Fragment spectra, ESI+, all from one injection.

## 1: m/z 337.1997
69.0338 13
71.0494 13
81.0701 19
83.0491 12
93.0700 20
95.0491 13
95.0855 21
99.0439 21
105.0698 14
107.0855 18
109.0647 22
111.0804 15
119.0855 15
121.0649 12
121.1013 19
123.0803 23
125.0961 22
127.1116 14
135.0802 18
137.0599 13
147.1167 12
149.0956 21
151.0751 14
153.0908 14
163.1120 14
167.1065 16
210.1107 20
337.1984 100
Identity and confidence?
Unassigned. Observed at 259 s.

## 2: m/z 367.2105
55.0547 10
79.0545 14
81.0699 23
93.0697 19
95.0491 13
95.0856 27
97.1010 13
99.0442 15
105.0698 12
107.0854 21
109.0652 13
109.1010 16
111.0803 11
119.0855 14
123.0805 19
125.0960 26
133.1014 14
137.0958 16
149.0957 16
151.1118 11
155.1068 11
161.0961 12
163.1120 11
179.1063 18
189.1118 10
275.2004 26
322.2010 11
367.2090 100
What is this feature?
Unknown. Observed at 260 s.

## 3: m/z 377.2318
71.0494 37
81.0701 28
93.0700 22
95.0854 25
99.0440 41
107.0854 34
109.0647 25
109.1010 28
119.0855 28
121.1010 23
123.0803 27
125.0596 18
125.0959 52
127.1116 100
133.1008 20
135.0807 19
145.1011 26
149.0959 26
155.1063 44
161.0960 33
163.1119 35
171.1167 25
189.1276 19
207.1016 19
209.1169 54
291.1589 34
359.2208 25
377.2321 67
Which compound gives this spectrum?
Tentative composition C22H33O5+. Observed at 261 s.
Fragment ions: 71.0494: C4H7O+; 81.0701: C6H9+; 93.0700: C7H9+; 95.0854: C7H11+; 99.0440: C5H7O2+; 107.0854: C8H11+; 109.0647: C7H9O+; 109.1010: C8H13+; 119.0855: C9H11+; 123.0803: C8H11O+; 125.0596: C7H9O2+; 125.0959: C8H13O+; 127.1116: C8H15O+; 133.1008: C10H13+; 135.0807: C9H11O+; 145.1011: C11H13+; 149.0959: C10H13O+; 155.1063: C9H15O2+; 161.0960: C11H13O+; 163.1119: C11H15O+; 171.1167: C13H15+; 189.1276: C13H17O+; 207.1016: C12H15O3+; 209.1169: C12H17O3+; 291.1589: C17H23O4+ (loss of C5H10O); 359.2208: C22H31O4+ (loss of H2O); 377.2321: C22H33O5+ (precursor)

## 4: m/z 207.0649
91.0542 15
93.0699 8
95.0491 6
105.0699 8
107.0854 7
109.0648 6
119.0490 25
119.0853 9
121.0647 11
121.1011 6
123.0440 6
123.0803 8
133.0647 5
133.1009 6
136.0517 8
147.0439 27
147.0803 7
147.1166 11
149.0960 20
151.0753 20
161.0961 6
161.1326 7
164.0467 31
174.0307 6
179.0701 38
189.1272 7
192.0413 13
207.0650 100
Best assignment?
The ion is C11H11O4+. Observed at 262 s.
Fragment ions: 91.0542: C7H7+; 93.0699: C7H9+; 95.0491: C6H7O+; 105.0699: C8H9+; 107.0854: C8H11+ (loss of C3O4); 109.0648: C7H9O+ (loss of C4H2O3); 119.0490: C8H7O+ (loss of C3H4O3); 119.0853: C9H11+ (loss of C2O4); 121.0647: C8H9O+ (loss of C3H2O3); 123.0440: C7H7O2+ (loss of C4H4O2); 123.0803: C8H11O+ (loss of C3O3); 133.0647: C9H9O+ (loss of C2H2O3); 136.0517: C8H8O2+•; 147.0439: C9H7O2+ (loss of C2H4O2); 151.0753: C9H11O2+ (loss of C2O2); 164.0467: C9H8O3+•; 174.0307: C10H6O3+•; 179.0701: C10H11O3+ (loss of CO); 192.0413: C10H8O4+•; 207.0650: C11H11O4+ (precursor)

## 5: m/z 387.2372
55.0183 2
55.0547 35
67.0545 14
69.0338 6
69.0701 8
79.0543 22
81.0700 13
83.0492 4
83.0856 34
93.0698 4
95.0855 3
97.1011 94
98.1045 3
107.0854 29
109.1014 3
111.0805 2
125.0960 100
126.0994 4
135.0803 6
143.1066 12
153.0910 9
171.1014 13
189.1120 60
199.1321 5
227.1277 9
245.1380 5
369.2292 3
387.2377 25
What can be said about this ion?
The ion is C20H35O7+. Observed at 262 s.
Fragment ions: 55.0547: C4H7+; 67.0545: C5H7+; 69.0338: C4H5O+; 69.0701: C5H9+; 79.0543: C6H7+; 81.0700: C6H9+; 83.0856: C6H11+; 97.1011: C7H13+; 107.0854: C8H11+; 125.0960: C8H13O+; 135.0803: C9H11O+; 143.1066: C8H15O2+; 153.0910: C9H13O2+; 171.1014: C9H15O3+; 189.1120: C9H17O4+; 199.1321: C11H19O3+; 227.1277: C12H19O4+; 245.1380: C12H21O5+; 387.2377: C20H35O7+ (precursor)

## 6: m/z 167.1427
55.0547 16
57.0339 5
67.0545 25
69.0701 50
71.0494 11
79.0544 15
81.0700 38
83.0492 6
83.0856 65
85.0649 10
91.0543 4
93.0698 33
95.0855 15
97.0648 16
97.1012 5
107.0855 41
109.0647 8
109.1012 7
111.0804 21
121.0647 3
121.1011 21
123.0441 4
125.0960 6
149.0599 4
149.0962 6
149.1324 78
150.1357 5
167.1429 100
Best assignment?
The ion is C11H19O+. Observed at 263 s.
Fragment ions: 55.0547: C4H7+; 57.0339: C3H5O+; 67.0545: C5H7+; 69.0701: C5H9+ (loss of C6H10O); 71.0494: C4H7O+ (loss of C7H12); 79.0544: C6H7+ (loss of C5H12O); 81.0700: C6H9+ (loss of C5H10O); 83.0492: C5H7O+ (loss of C6H12); 83.0856: C6H11+ (loss of C5H8O); 85.0649: C5H9O+ (loss of C6H10); 91.0543: C7H7+ (loss of C4H12O); 93.0698: C7H9+ (loss of C4H10O); 95.0855: C7H11+ (loss of C4H8O); 97.0648: C6H9O+ (loss of C5H10); 97.1012: C7H13+ (loss of C4H6O); 107.0855: C8H11+ (loss of C3H8O); 109.0647: C7H9O+ (loss of C4H10); 109.1012: C8H13+ (loss of C3H6O); 111.0804: C7H11O+ (loss of C4H8); 125.0960: C8H13O+ (loss of C3H6); 149.1324: C11H17+ (loss of H2O); 167.1429: C11H19O+ (precursor)

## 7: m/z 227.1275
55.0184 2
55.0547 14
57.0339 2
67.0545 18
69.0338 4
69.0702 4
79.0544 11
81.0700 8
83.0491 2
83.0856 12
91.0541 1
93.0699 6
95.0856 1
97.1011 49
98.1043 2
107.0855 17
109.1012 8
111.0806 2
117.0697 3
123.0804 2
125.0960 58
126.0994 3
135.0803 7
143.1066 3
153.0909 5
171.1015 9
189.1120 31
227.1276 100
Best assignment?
The ion is C12H19O4+. Observed at 263 s.
Fragment ions: 55.0547: C4H7+; 67.0545: C5H7+; 69.0338: C4H5O+; 69.0702: C5H9+; 79.0544: C6H7+; 81.0700: C6H9+; 83.0856: C6H11+; 93.0699: C7H9+; 97.1011: C7H13+; 107.0855: C8H11+; 109.1012: C8H13+; 117.0697: C9H9+; 125.0960: C8H13O+; 135.0803: C9H11O+ (loss of C3H8O3); 143.1066: C8H15O2+ (loss of C4H4O2); 153.0909: C9H13O2+ (loss of C3H6O2); 171.1015: C9H15O3+ (loss of C3H4O); 189.1120: C9H17O4+ (loss of C3H2); 227.1276: C12H19O4+ (precursor)

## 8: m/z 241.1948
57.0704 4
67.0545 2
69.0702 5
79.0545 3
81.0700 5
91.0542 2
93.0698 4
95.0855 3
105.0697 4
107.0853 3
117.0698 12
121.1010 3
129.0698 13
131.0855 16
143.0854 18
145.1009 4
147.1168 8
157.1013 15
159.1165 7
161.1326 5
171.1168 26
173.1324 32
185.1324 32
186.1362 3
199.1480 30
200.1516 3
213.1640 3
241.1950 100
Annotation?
The ion is C18H25+. Observed at 263 s.
Fragment ions: 57.0704: C4H9+; 67.0545: C5H7+; 69.0702: C5H9+; 79.0545: C6H7+; 81.0700: C6H9+; 91.0542: C7H7+; 93.0698: C7H9+; 95.0855: C7H11+; 105.0697: C8H9+; 107.0853: C8H11+; 117.0698: C9H9+; 129.0698: C10H9+; 131.0855: C10H11+; 143.0854: C11H11+ (loss of C7H14); 145.1009: C11H13+ (loss of C7H12); 147.1168: C11H15+ (loss of C7H10); 157.1013: C12H13+ (loss of C6H12); 159.1165: C12H15+ (loss of C6H10); 161.1326: C12H17+ (loss of C6H8); 171.1168: C13H15+ (loss of C5H10); 173.1324: C13H17+ (loss of C5H8); 185.1324: C14H17+ (loss of C4H8); 199.1480: C15H19+ (loss of C3H6); 213.1640: C16H21+ (loss of C2H4); 241.1950: C18H25+ (precursor)

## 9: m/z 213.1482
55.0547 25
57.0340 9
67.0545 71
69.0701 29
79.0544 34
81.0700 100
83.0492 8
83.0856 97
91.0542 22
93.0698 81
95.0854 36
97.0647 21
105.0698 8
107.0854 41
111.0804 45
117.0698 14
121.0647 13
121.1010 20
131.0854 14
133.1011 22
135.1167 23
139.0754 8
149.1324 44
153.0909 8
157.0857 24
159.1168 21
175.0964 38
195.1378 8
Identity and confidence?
The ion is C12H21O3+. Observed at 263 s.
Fragment ions: 55.0547: C4H7+; 57.0340: C3H5O+; 67.0545: C5H7+; 69.0701: C5H9+; 79.0544: C6H7+; 81.0700: C6H9+; 83.0492: C5H7O+; 83.0856: C6H11+; 91.0542: C7H7+; 93.0698: C7H9+; 95.0854: C7H11+; 97.0647: C6H9O+; 105.0698: C8H9+; 107.0854: C8H11+; 111.0804: C7H11O+; 117.0698: C9H9+ (loss of C3H12O3); 131.0854: C10H11+ (loss of C2H10O3); 133.1011: C10H13+ (loss of C2H8O3); 135.1167: C10H15+ (loss of C2H6O3); 139.0754: C8H11O2+ (loss of C4H10O); 149.1324: C11H17+ (loss of CH2O2 + H2O); 153.0909: C9H13O2+ (loss of C3H8O); 157.0857: C8H13O3+ (loss of C4H8); 159.1168: C12H15+ (loss of 3 H2O); 195.1378: C12H19O2+ (loss of H2O)

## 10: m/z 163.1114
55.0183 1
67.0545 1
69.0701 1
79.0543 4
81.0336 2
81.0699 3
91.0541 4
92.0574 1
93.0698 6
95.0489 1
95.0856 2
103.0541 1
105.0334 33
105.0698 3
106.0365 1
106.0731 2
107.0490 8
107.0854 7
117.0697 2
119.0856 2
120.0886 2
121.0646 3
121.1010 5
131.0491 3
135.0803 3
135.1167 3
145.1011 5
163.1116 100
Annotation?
The ion is C11H15O+. Observed at 264 s.
Fragment ions: 67.0545: C5H7+ (loss of C6H8O); 79.0543: C6H7+ (loss of C5H8O); 81.0336: C5H5O+ (loss of C6H10); 81.0699: C6H9+ (loss of C5H6O); 91.0541: C7H7+ (loss of C4H8O); 93.0698: C7H9+ (loss of C4H6O); 95.0856: C7H11+ (loss of C4H4O); 105.0334: C7H5O+ (loss of C4H10); 105.0698: C8H9+ (loss of C3H6O); 107.0490: C7H7O+ (loss of C4H8); 107.0854: C8H11+ (loss of C3H4O); 117.0697: C9H9+ (loss of C2H6O); 119.0856: C9H11+ (loss of C2H4O); 121.0646: C8H9O+ (loss of C3H6); 135.0803: C9H11O+ (loss of C2H4); 135.1167: C10H15+ (loss of CO); 145.1011: C11H13+ (loss of H2O); 163.1116: C11H15O+ (precursor)

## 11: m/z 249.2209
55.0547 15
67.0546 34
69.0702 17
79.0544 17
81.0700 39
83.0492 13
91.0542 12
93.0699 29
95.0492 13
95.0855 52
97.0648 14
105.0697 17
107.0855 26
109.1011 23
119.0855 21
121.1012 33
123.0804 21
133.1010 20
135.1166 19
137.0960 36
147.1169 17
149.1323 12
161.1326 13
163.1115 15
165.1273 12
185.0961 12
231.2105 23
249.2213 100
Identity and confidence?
The ion is C17H29O+. Observed at 265 s.
Fragment ions: 55.0547: C4H7+; 67.0546: C5H7+; 69.0702: C5H9+; 79.0544: C6H7+; 81.0700: C6H9+; 83.0492: C5H7O+; 91.0542: C7H7+; 93.0699: C7H9+; 95.0492: C6H7O+; 95.0855: C7H11+; 97.0648: C6H9O+; 105.0697: C8H9+; 107.0855: C8H11+; 109.1011: C8H13+; 119.0855: C9H11+; 123.0804: C8H11O+; 133.1010: C10H13+; 135.1166: C10H15+; 137.0960: C9H13O+; 147.1169: C11H15+; 149.1323: C11H17+; 161.1326: C12H17+ (loss of C5H12O); 163.1115: C11H15O+ (loss of C6H14); 165.1273: C11H17O+ (loss of C6H12); 231.2105: C17H27+ (loss of H2O); 249.2213: C17H29O+ (precursor)

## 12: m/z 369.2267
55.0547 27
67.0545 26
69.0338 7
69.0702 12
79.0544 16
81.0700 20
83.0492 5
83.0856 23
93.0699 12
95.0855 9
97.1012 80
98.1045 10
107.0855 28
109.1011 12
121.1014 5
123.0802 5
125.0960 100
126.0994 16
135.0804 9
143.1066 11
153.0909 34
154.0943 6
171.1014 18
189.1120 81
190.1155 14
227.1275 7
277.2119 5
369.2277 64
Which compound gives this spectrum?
The ion is C20H33O6+. Observed at 265 s.
Fragment ions: 55.0547: C4H7+; 67.0545: C5H7+; 69.0338: C4H5O+; 69.0702: C5H9+; 79.0544: C6H7+; 81.0700: C6H9+; 83.0492: C5H7O+; 83.0856: C6H11+; 93.0699: C7H9+; 95.0855: C7H11+; 97.1012: C7H13+; 107.0855: C8H11+; 109.1011: C8H13+; 123.0802: C8H11O+; 125.0960: C8H13O+; 135.0804: C9H11O+; 143.1066: C8H15O2+; 153.0909: C9H13O2+; 171.1014: C9H15O3+; 189.1120: C9H17O4+; 227.1275: C12H19O4+; 369.2277: C20H33O6+ (precursor)

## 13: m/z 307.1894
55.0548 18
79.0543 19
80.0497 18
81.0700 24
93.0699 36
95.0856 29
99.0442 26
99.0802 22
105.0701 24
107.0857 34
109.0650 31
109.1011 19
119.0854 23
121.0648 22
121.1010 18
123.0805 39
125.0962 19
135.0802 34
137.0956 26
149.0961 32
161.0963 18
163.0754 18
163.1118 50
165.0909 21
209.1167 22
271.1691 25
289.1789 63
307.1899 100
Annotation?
The ion is C18H27O4+. Observed at 267 s.
Fragment ions: 55.0548: C4H7+; 79.0543: C6H7+; 81.0700: C6H9+; 93.0699: C7H9+; 95.0856: C7H11+; 99.0442: C5H7O2+; 99.0802: C6H11O+; 105.0701: C8H9+; 107.0857: C8H11+; 109.0650: C7H9O+; 109.1011: C8H13+; 119.0854: C9H11+; 121.0648: C8H9O+; 123.0805: C8H11O+; 125.0962: C8H13O+; 135.0802: C9H11O+; 137.0956: C9H13O+; 149.0961: C10H13O+; 161.0963: C11H13O+; 163.0754: C10H11O2+; 163.1118: C11H15O+; 165.0909: C10H13O2+; 209.1167: C12H17O3+ (loss of C6H10O); 271.1691: C18H23O2+ (loss of 2 H2O); 289.1789: C18H25O3+ (loss of H2O); 307.1899: C18H27O4+ (precursor)

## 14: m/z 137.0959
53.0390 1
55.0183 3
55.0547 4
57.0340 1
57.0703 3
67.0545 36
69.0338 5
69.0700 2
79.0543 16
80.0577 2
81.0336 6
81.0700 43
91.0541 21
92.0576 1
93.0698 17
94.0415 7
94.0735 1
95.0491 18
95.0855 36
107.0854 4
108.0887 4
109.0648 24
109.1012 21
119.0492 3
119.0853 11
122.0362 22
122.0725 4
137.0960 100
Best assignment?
The ion is C9H13O+. Observed at 268 s.
Fragment ions: 55.0183: C3H3O+ (loss of C6H10); 55.0547: C4H7+ (loss of C5H6O); 57.0703: C4H9+ (loss of C5H4O); 67.0545: C5H7+ (loss of C4H6O); 69.0338: C4H5O+ (loss of C5H8); 79.0543: C6H7+ (loss of C3H6O); 81.0336: C5H5O+ (loss of C4H8); 81.0700: C6H9+ (loss of C3H4O); 91.0541: C7H7+ (loss of C2H6O); 93.0698: C7H9+ (loss of C2H4O); 94.0415: C6H6O+•; 95.0491: C6H7O+ (loss of C3H6); 95.0855: C7H11+ (loss of C2H2O); 107.0854: C8H11+ (loss of CH2O); 109.0648: C7H9O+ (loss of C2H4); 109.1012: C8H13+ (loss of CO); 119.0853: C9H11+ (loss of H2O); 137.0960: C9H13O+ (precursor)

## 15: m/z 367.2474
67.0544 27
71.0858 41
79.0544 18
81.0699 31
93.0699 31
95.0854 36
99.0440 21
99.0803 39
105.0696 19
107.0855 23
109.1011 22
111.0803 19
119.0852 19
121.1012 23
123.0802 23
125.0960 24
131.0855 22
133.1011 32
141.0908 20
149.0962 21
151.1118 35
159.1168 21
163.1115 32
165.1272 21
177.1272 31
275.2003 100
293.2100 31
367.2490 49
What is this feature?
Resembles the [M+H-H2O]+ spectrum of FA 18:2;O3 (m/z 311.2217); the precursor differs by +C3H4O. (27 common, 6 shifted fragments) Ion formula C21H35O5+. The scaffold is a hypothesis. Observed at 269 s.
Fragment ions: 67.0544: C5H7+; 79.0544: C6H7+; 81.0699: C6H9+; 93.0699: C7H9+; 95.0854: C7H11+; 105.0696: C8H9+; 107.0855: C8H11+; 109.1011: C8H13+; 111.0803: C7H11O+; 119.0852: C9H11+; 123.0802: C8H11O+; 125.0960: C8H13O+; 131.0855: C10H11+; 133.1011: C10H13+; 149.0962: C10H13O+; 151.1118: C10H15O+; 159.1168: C12H15+; 163.1115: C11H15O+; 165.1272: C11H17O+; 177.1272: C12H17O+; 275.2003: C18H27O2+ (loss of C3H8O3); 293.2100: C18H29O3+ (loss of C3H6O2); 367.2490: C21H35O5+ (precursor)

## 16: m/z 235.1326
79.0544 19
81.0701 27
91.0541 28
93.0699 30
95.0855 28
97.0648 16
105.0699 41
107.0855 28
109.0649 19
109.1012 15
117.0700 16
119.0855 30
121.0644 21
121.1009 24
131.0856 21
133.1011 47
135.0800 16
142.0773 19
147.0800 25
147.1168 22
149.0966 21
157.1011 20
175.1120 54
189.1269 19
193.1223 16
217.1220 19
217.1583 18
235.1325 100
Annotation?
The ion is C14H19O3+. Observed at 270 s.
Fragment ions: 79.0544: C6H7+; 81.0701: C6H9+; 91.0541: C7H7+; 93.0699: C7H9+; 95.0855: C7H11+; 97.0648: C6H9O+; 105.0699: C8H9+; 107.0855: C8H11+; 109.0649: C7H9O+; 109.1012: C8H13+; 117.0700: C9H9+; 119.0855: C9H11+; 121.0644: C8H9O+; 131.0856: C10H11+; 133.1011: C10H13+; 135.0800: C9H11O+; 142.0773: C11H10+•; 147.0800: C10H11O+ (loss of C4H8O2); 147.1168: C11H15+ (loss of C3H4O3); 149.0966: C10H13O+ (loss of C4H6O2); 157.1011: C12H13+ (loss of C2H6O3); 175.1120: C12H15O+ (loss of C2H4O2); 189.1269: C13H17O+ (loss of CH2O2); 193.1223: C12H17O2+ (loss of C2H2O); 217.1220: C14H17O2+ (loss of H2O); 235.1325: C14H19O3+ (precursor)

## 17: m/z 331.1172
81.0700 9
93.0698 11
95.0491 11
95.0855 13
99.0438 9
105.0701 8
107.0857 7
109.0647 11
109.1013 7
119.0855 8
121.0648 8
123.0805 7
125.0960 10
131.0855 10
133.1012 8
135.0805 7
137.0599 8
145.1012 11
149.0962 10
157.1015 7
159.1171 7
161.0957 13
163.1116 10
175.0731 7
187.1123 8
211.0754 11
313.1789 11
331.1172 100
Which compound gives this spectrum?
Tentative composition C18H19O6+. Observed at 271 s.
Fragment ions: 81.0700: C6H9+; 93.0698: C7H9+; 95.0491: C6H7O+; 95.0855: C7H11+; 99.0438: C5H7O2+; 105.0701: C8H9+; 107.0857: C8H11+; 109.0647: C7H9O+; 109.1013: C8H13+; 119.0855: C9H11+; 121.0648: C8H9O+; 123.0805: C8H11O+; 125.0960: C8H13O+; 131.0855: C10H11+; 133.1012: C10H13+; 135.0805: C9H11O+; 137.0599: C8H9O2+; 145.1012: C11H13+; 149.0962: C10H13O+; 157.1015: C12H13+; 159.1171: C12H15+; 161.0957: C11H13O+; 163.1116: C11H15O+; 187.1123: C13H15O+; 211.0754: C14H11O2+; 331.1172: C18H19O6+ (precursor)

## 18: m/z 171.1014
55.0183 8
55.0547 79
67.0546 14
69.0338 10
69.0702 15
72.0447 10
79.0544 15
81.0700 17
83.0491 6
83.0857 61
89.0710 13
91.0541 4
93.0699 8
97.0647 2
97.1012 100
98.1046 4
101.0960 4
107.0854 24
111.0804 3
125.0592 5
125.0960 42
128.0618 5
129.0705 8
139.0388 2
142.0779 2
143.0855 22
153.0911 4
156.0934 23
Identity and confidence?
The ion is C9H15O3+. Likely class: Lactones. Observed at 275 s.
Fragment ions: 55.0183: C3H3O+; 55.0547: C4H7+; 67.0546: C5H7+; 69.0338: C4H5O+; 69.0702: C5H9+; 79.0544: C6H7+ (loss of C3H8O3); 81.0700: C6H9+ (loss of C3H6O3); 83.0491: C5H7O+ (loss of C4H8O2); 83.0857: C6H11+ (loss of C3H4O3); 93.0699: C7H9+ (loss of C2H6O3); 97.1012: C7H13+ (loss of C2H2O3); 107.0854: C8H11+ (loss of CH2O2 + H2O); 125.0592: C7H9O2+ (loss of C2H6O); 125.0960: C8H13O+ (loss of CH2O2)

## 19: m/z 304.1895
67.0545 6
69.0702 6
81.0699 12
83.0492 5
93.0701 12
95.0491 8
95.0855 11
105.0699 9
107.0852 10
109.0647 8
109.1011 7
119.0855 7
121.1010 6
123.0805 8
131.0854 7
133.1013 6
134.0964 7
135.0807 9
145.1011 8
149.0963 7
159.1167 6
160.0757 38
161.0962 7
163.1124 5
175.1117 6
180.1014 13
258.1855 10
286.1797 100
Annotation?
No annotation. Observed at 278 s.

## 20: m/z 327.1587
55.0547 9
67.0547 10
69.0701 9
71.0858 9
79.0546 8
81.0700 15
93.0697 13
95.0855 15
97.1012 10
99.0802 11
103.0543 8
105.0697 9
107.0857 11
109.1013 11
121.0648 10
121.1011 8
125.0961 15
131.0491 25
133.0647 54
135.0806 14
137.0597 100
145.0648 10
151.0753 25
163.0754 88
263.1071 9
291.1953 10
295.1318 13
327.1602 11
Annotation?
The ion is C20H23O4+. Observed at 282 s.
Fragment ions: 55.0547: C4H7+; 67.0547: C5H7+; 69.0701: C5H9+; 71.0858: C5H11+; 79.0546: C6H7+; 81.0700: C6H9+; 93.0697: C7H9+; 95.0855: C7H11+; 97.1012: C7H13+; 99.0802: C6H11O+; 103.0543: C8H7+; 105.0697: C8H9+; 107.0857: C8H11+; 109.1013: C8H13+; 121.0648: C8H9O+; 125.0961: C8H13O+; 131.0491: C9H7O+; 133.0647: C9H9O+; 135.0806: C9H11O+; 137.0597: C8H9O2+; 145.0648: C10H9O+; 151.0753: C9H11O2+; 163.0754: C10H11O2+; 263.1071: C18H15O2+ (loss of C2H8O2); 295.1318: C19H19O3+ (loss of CH4O); 327.1602: C20H23O4+ (precursor)

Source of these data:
Species: Homo sapiens
Acquired on: Q Exactive
Preparation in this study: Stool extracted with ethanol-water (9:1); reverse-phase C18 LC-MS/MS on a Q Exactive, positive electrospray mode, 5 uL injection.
Treatment: baseline (normal sleep)
Time: visit 2
Method: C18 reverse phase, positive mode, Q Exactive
Material: stool
Extract: ethanol-water (9:1)
Data set: ONR Primary - Stool
Keywords: metabolomics, GNPS, Humans, Sleep
